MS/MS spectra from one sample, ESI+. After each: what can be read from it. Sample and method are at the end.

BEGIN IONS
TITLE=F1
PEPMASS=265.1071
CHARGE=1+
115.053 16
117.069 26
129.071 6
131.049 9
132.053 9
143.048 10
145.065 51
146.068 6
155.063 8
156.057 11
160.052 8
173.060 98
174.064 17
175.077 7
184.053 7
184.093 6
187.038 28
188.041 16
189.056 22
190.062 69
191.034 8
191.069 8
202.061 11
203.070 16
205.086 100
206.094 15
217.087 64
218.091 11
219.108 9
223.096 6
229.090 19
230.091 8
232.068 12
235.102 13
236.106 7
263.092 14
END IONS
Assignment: Composition C14H17O5+; not identified further. Confidence 1.00. Eluted at 3.5 min.
Peak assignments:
  115.053 C9H7+
  117.069 C9H9+
  129.071 C10H9+
  131.049 C9H7O+
  145.065 C10H9O+
  156.057 C11H8O+•
  173.060 C11H9O2+ (loss of C3H8O3)
  189.056 C11H9O3+ (loss of C3H8O2)
  190.062 C11H10O3+•
  191.034 C10H7O4+ (loss of C4H10O)
  203.070 C12H11O3+ (loss of C2H6O2)
  205.086 C12H13O3+ (loss of C2H4O2)
  206.094 C12H14O3+•
  223.096 C12H15O4+ (loss of C2H2O)
Candidates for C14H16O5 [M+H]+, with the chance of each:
  COC(=O)C=CC=Cc1cc(OC)c(O)c(OC)c1: 0.13
  other: 0.87

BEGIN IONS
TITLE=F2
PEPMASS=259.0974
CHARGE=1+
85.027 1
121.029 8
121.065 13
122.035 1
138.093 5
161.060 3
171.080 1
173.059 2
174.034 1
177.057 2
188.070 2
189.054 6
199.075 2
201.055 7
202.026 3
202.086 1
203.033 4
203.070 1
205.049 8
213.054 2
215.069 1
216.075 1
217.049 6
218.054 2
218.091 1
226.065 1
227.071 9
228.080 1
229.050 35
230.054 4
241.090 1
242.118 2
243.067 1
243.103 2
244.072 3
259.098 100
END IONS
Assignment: Ion C15H15O4+, likely [M+H]+ of C15H14O4; structure open. Confidence 0.88. Eluted at 2.1 min.
Peak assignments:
  121.029 C7H5O2+
  121.065 C8H9O+
  161.060 C10H9O2+ (loss of C5H6O2)
  173.059 C11H9O2+ (loss of C4H6O2)
  189.054 C11H9O3+ (loss of C4H6O)
  199.075 C13H11O2+ (loss of C2H4O2)
  201.055 C12H9O3+ (loss of C3H6O)
  203.033 C11H7O4+ (loss of C4H8)
  205.049 C11H9O4+ (loss of C4H6)
  213.054 C13H9O3+ (loss of C2H6O)
  217.049 C12H9O4+ (loss of C3H6)
  227.071 C14H11O3+ (loss of CH4O)
  229.050 C13H9O4+ (loss of C2H6)
  259.098 precursor
Candidates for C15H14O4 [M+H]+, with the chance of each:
  Xanthoxyletin, COc1c2c(cc3oc(=O)ccc13)OC(C)(C)C=C2: 0.24
  5-Methoxyseselin, COc1cc2c(c3oc(=O)ccc13)C=CC(C)(C)O2: 0.07
  other: 0.69

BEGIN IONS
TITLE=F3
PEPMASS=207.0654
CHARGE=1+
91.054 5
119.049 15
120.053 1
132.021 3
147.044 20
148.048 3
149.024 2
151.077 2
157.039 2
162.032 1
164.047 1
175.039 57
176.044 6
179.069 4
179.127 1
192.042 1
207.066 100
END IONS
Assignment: Composition C11H11O4+; not identified further. Confidence 1.00. Eluted at 2.8 min.
Peak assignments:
  91.054 C7H7+
  119.049 C8H7O+ (loss of C3H4O3)
  147.044 C9H7O2+ (loss of C2H4O2)
  175.039 C10H7O3+ (loss of CH4O)
  179.069 C10H11O3+ (loss of CO)
  207.066 precursor

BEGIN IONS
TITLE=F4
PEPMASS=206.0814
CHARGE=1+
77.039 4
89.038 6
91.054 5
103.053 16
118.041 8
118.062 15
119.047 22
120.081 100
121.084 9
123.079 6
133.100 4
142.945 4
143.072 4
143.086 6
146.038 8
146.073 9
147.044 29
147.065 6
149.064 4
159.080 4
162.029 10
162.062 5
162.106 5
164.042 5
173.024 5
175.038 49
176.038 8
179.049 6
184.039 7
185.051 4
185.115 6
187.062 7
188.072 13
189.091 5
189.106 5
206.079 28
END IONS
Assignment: Composition C11H12NO3+; not identified further. Possibly formed in the source. Confidence 0.92. Eluted at 1.9 min.
Peak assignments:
  89.038 C7H5+
  91.054 C7H7+
  120.081 C8H10N+ (loss of C3H2O3)
  147.044 C9H7O2+ (loss of C2H5NO)
  175.038 C10H7O3+ (loss of CH5N)
  206.079 precursor

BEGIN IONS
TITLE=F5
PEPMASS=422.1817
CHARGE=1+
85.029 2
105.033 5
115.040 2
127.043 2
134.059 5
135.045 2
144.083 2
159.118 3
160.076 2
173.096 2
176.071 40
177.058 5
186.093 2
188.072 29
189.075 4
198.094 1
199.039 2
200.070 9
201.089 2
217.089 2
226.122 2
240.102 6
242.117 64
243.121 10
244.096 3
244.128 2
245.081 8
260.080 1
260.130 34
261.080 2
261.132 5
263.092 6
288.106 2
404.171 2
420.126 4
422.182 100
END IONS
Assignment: Ion C21H28NO8+, likely [M+H]+ of C21H27NO8; structure open. Confidence 0.95. Eluted at 2.0 min.
Peak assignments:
  105.033 C7H5O+
  159.118 C12H15+
  176.071 C10H10NO2+
  188.072 C11H10NO2+
  200.070 C12H10NO2+
  240.102 C15H14NO2+
  242.117 C15H16NO2+
  245.081 C14H13O4+
  260.130 C15H18NO3+
  263.092 C14H15O5+
  422.182 precursor

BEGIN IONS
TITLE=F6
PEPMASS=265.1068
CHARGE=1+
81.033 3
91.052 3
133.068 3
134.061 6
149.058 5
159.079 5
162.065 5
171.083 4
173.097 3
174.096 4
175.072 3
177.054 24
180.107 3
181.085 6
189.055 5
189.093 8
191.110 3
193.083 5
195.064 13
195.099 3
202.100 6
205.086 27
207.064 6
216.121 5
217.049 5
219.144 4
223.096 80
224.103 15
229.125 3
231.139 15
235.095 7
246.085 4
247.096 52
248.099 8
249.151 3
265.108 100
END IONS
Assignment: Composition C14H17O5+; not identified further. Confidence 0.97. Eluted at 3.3 min.
Peak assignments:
  177.054 C10H9O3+ (loss of C4H8O2)
  189.055 C11H9O3+ (loss of C3H8O2)
  195.064 C10H11O4+ (loss of C4H6O)
  205.086 C12H13O3+ (loss of C2H4O2)
  207.064 C11H11O4+ (loss of C3H6O)
  217.049 C12H9O4+ (loss of C2H8O)
  223.096 C12H15O4+ (loss of C2H2O)
  247.096 C14H15O4+ (loss of H2O)
  265.108 precursor

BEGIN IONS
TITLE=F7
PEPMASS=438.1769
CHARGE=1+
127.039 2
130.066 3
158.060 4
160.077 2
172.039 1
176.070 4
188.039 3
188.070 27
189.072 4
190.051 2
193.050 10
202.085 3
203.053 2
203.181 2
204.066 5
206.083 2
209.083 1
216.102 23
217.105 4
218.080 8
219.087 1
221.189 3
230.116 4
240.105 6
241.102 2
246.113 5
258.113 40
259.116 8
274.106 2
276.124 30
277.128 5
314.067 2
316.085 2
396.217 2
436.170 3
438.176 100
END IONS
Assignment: Ion C21H28NO9+, likely [M+H]+ of C21H27NO9; structure open. Confidence 0.95. Eluted at 1.9 min.
Peak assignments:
  127.039 C6H7O3+
  130.066 C9H8N+
  158.060 C10H8NO+
  160.077 C10H10NO+
  188.070 C11H10NO2+
  190.051 C10H8NO3+
  193.050 C10H9O4+
  204.066 C11H10NO3+
  216.102 C13H14NO2+
  218.080 C12H12NO3+
  221.189 C15H25O+
  246.113 C14H16NO3+
  258.113 C15H16NO3+
  274.106 C15H16NO4+
  276.124 C15H18NO4+

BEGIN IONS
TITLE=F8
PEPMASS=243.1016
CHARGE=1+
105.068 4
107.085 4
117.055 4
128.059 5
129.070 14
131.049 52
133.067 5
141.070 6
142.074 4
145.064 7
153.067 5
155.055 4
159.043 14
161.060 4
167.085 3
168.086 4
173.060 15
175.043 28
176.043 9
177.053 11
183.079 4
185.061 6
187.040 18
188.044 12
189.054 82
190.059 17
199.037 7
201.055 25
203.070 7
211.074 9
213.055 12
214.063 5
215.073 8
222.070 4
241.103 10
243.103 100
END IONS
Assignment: Composition C15H15O3+; not identified further. Likely class: Coumarins and derivatives. Confidence 1.00. Eluted at 2.7 min.
Peak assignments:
  107.085 C8H11+
  117.055 C5H9O3+
  129.070 C10H9+
  131.049 C9H7O+
  141.070 C11H9+
  159.043 C10H7O2+ (loss of C5H8O)
  161.060 C10H9O2+ (loss of C5H6O)
  167.085 C13H11+ (loss of C2H4O3)
  173.060 C11H9O2+ (loss of C4H6O)
  185.061 C12H9O2+ (loss of C3H6O)
  187.040 C11H7O3+ (loss of C4H8)
  189.054 C11H9O3+ (loss of C4H6)
  201.055 C12H9O3+ (loss of C3H6)
  203.070 C12H11O3+ (loss of C3H4)
  213.055 C13H9O3+ (loss of C2H6)
  243.103 precursor

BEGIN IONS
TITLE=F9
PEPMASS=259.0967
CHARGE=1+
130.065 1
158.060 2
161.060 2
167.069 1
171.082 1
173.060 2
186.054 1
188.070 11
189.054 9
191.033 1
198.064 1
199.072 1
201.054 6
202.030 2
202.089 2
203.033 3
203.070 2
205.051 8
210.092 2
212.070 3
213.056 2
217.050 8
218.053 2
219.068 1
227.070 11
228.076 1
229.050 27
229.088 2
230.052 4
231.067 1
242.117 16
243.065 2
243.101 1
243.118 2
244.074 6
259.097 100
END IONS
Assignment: Ion C15H15O4+, likely [M+H]+ of C15H14O4; structure open. Confidence 0.98. Eluted at 2.0 min.
Peak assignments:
  161.060 C10H9O2+ (loss of C5H6O2)
  173.060 C11H9O2+ (loss of C4H6O2)
  189.054 C11H9O3+ (loss of C4H6O)
  191.033 C10H7O4+ (loss of C5H8)
  201.054 C12H9O3+ (loss of C3H6O)
  203.033 C11H7O4+ (loss of C4H8)
  203.070 C12H11O3+ (loss of C3H4O)
  217.050 C12H9O4+ (loss of C3H6)
  227.070 C14H11O3+ (loss of CH4O)
  229.050 C13H9O4+ (loss of C2H6)
  243.065 C14H11O4+ (loss of CH4)
  244.074 C14H12O4+•
  259.097 precursor

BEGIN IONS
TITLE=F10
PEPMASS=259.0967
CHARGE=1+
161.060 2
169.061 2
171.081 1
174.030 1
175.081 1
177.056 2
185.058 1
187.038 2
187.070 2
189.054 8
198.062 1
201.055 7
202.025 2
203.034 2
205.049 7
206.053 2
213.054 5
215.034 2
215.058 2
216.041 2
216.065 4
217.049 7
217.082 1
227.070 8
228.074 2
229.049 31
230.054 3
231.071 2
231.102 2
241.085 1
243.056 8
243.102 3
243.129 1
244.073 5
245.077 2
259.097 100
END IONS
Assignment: Composition C15H15O4+; not identified further. Confidence 1.00. Eluted at 3.2 min.
Peak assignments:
  161.060 C10H9O2+ (loss of C5H6O2)
  189.054 C11H9O3+ (loss of C4H6O)
  201.055 C12H9O3+ (loss of C3H6O)
  203.034 C11H7O4+ (loss of C4H8)
  205.049 C11H9O4+ (loss of C4H6)
  213.054 C13H9O3+ (loss of C2H6O)
  215.034 C12H7O4+ (loss of C3H8)
  217.049 C12H9O4+ (loss of C3H6)
  227.070 C14H11O3+ (loss of CH4O)
  229.049 C13H9O4+ (loss of C2H6)
  231.102 C14H15O3+ (loss of CO)
  241.085 C15H13O3+ (loss of H2O)
  244.073 C14H12O4+•
  259.097 precursor

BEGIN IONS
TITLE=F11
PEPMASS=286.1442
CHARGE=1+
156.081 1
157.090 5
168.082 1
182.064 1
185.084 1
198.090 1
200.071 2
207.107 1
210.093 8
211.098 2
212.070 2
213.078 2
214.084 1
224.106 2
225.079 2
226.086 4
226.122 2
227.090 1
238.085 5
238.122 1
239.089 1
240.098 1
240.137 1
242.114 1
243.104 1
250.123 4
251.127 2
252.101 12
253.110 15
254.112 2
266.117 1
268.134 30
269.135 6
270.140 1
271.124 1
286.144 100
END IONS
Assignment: Ion C17H20NO3+, likely [M+H]+ of C17H19NO3; structure open. Confidence 0.96. Eluted at 3.2 min.
Peak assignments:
  157.090 C11H11N+•
  200.071 C12H10NO2+ (loss of C5H10O)
  212.070 C13H10NO2+ (loss of C4H10O)
  226.086 C14H12NO2+ (loss of C3H8O)
  226.122 C15H16NO+ (loss of C2H4O2)
  238.085 C15H12NO2+ (loss of C2H8O)
  250.123 C17H16NO+ (loss of 2 H2O)
  253.110 C16H15NO2+•
  268.134 C17H18NO2+ (loss of H2O)
  286.144 precursor

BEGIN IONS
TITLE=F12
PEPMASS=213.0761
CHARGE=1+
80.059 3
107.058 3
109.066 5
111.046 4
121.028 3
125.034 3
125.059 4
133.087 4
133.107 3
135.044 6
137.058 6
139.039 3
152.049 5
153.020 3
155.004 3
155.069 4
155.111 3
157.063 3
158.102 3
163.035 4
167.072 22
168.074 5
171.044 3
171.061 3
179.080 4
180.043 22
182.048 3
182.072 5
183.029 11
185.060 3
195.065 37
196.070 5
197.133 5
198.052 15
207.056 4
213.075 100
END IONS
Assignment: Composition C10H13O5+; not identified further. Confidence 0.98. Eluted at 2.4 min.
Peak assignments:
  121.028 C7H5O2+ (loss of C3H8O3)
  125.059 C7H9O2+ (loss of C3H4O3)
  135.044 C8H7O2+ (loss of C2H6O3)
  139.039 C7H7O3+ (loss of C3H6O2)
  155.069 C8H11O3+ (loss of C2H2O2)
  180.043 C9H8O4+•
  183.029 C8H7O5+ (loss of C2H6)
  195.065 C10H11O4+ (loss of H2O)
  198.052 C9H10O5+•
  213.075 precursor

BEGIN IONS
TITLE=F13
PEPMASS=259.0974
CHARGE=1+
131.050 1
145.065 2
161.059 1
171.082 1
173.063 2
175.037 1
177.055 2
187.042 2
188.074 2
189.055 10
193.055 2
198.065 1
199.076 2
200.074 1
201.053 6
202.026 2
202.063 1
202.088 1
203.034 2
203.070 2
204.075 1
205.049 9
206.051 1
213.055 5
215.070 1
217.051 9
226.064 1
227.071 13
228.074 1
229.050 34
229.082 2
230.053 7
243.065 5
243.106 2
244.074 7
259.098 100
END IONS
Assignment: Ion C15H15O4+, likely [M+H]+ of C15H14O4; structure open. Likely class: Coumarins and derivatives. Confidence 0.90. Eluted at 2.6 min.
Peak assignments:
  145.065 C10H9O+
  177.055 C10H9O3+ (loss of C5H6O)
  189.055 C11H9O3+ (loss of C4H6O)
  199.076 C13H11O2+ (loss of C2H4O2)
  203.034 C11H7O4+ (loss of C4H8)
  203.070 C12H11O3+ (loss of C3H4O)
  205.049 C11H9O4+ (loss of C4H6)
  213.055 C13H9O3+ (loss of C2H6O)
  215.070 C13H11O3+ (loss of C2H4O)
  227.071 C14H11O3+ (loss of CH4O)
  229.050 C13H9O4+ (loss of C2H6)
  243.065 C14H11O4+ (loss of CH4)
  244.074 C14H12O4+•
  259.098 precursor
Candidates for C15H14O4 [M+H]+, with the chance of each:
  Xanthoxyletin, COc1c2c(cc3oc(=O)ccc13)OC(C)(C)C=C2: 0.24
  5-Methoxyseselin, COc1cc2c(c3oc(=O)ccc13)C=CC(C)(C)O2: 0.07
  other: 0.69

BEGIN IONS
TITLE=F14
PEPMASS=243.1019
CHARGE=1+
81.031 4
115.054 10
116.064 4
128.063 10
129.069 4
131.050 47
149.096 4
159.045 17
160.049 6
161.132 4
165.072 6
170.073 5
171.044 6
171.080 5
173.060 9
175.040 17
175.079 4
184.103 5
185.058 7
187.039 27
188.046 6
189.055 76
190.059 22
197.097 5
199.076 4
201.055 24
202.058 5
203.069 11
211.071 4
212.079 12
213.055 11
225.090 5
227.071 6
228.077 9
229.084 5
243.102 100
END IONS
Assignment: Composition C15H15O3+; not identified further. Confidence 1.00. Eluted at 3.1 min.
Peak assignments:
  115.054 C9H7+
  128.063 C10H8+•
  131.050 C9H7O+
  159.045 C10H7O2+ (loss of C5H8O)
  171.044 C11H7O2+ (loss of C4H8O)
  171.080 C12H11O+ (loss of C3H4O2)
  173.060 C11H9O2+ (loss of C4H6O)
  175.040 C10H7O3+ (loss of C5H8)
  187.039 C11H7O3+ (loss of C4H8)
  189.055 C11H9O3+ (loss of C4H6)
  197.097 C14H13O+ (loss of CH2O2)
  199.076 C13H11O2+ (loss of C2H4O)
  201.055 C12H9O3+ (loss of C3H6)
  213.055 C13H9O3+ (loss of C2H6)
  225.090 C15H13O2+ (loss of H2O)
  227.071 C14H11O3+ (loss of CH4)
  228.077 C14H12O3+•
  243.102 precursor

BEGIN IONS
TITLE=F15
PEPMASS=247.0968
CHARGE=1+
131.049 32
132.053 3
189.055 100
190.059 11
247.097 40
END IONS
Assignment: Composition C14H15O4+; not identified further. Confidence 1.00. Eluted at 3.7 min.
Peak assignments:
  131.049 C9H7O+
  189.055 C11H9O3+ (loss of C3H6O)
  247.097 precursor

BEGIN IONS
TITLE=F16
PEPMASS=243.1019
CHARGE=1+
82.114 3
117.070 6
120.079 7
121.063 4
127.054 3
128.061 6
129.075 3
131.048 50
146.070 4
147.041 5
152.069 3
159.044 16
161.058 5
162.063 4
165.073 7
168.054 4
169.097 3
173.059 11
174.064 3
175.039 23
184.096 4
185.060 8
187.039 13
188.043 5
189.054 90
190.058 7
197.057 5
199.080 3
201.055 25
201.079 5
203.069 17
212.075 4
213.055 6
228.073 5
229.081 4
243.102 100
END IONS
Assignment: Composition C15H15O3+; not identified further. Confidence 1.00. Eluted at 3.3 min.
Peak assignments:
  117.070 C9H9+
  131.048 C9H7O+
  159.044 C10H7O2+ (loss of C5H8O)
  175.039 C10H7O3+ (loss of C5H8)
  185.060 C12H9O2+ (loss of C3H6O)
  187.039 C11H7O3+ (loss of C4H8)
  189.054 C11H9O3+ (loss of C4H6)
  201.055 C12H9O3+ (loss of C3H6)
  203.069 C12H11O3+ (loss of C3H4)
  213.055 C13H9O3+ (loss of C2H6)
  243.102 precursor

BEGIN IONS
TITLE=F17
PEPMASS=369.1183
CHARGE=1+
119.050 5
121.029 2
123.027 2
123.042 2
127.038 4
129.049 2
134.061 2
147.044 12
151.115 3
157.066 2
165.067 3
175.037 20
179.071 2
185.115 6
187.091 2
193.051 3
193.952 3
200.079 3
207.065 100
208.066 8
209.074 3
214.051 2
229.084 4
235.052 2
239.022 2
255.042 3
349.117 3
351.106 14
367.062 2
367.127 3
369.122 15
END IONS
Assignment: Ion C17H21O9+, likely [M+H]+ of C17H20O9; structure open. Confidence 0.91. Eluted at 2.8 min.
Peak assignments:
  147.044 C9H7O2+
  207.065 C11H11O4+
  351.106 C17H19O8+ (loss of H2O)
  369.122 precursor

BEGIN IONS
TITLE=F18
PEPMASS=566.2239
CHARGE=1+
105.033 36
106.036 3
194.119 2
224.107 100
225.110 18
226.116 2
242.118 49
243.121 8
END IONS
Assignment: Composition C27H36NO12+; not identified further. Confidence 0.92. Eluted at 2.3 min.
Peak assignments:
  105.033 C7H5O+
  224.107 C15H14NO+
  242.118 C15H16NO2+

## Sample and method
Source: Citrus sinensis
MS platform: maXis 4G
Preparation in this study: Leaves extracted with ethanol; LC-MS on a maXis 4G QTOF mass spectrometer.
This injection: method: maXis 4G LC-MS; extract: ethanol; material: leaf
Title: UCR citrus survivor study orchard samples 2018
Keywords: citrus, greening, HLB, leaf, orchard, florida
